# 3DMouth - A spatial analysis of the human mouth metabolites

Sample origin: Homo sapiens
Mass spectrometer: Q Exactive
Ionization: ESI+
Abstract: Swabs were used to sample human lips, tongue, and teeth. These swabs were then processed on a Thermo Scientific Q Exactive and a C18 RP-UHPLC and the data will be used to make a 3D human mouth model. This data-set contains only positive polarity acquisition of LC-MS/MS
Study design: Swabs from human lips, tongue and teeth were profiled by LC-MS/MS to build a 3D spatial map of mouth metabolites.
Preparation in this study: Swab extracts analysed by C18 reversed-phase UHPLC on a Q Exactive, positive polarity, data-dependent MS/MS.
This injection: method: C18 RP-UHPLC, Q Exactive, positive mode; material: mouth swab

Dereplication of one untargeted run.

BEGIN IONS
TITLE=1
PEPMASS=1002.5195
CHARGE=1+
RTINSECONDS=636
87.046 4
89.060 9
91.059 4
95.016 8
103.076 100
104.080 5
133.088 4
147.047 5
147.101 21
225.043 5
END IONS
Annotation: No annotation.

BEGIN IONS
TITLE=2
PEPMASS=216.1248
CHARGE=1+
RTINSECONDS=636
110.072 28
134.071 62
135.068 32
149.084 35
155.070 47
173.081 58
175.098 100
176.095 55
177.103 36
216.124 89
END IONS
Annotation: Composition C11H14N5+; not identified further. This ion alone may not settle the call. (p = 0.91)

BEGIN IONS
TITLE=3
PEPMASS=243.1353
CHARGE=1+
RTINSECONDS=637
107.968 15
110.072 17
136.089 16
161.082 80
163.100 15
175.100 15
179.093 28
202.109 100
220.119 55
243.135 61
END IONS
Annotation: Composition C12H15N6+; not identified further. This ion alone may not settle the call. (p = 0.97)

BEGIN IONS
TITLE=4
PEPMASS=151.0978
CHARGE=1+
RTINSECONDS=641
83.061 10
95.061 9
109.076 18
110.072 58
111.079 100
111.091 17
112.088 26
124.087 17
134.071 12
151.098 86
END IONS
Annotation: Composition C7H11N4+; not identified further. (p = 0.99)

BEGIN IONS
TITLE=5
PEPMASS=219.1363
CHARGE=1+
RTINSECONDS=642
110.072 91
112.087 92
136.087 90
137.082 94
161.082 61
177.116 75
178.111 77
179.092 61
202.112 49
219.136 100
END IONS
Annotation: Composition C10H15N6+; not identified further. (p = 0.97)

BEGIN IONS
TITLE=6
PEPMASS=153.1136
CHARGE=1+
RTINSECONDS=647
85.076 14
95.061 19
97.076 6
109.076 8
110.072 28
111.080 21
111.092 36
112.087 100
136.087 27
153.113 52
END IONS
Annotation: Composition C7H13N4+; not identified further. (p = 1.00)

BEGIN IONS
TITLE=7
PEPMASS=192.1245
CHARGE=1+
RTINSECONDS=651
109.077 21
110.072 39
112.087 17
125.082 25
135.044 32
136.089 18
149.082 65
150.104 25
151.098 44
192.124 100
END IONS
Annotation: Composition C9H14N5+; not identified further. (p = 0.96)

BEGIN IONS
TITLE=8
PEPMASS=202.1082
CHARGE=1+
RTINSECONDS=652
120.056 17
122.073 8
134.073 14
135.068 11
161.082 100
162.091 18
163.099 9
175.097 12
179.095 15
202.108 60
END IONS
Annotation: Composition C10H12N5+; not identified further. (p = 0.99)
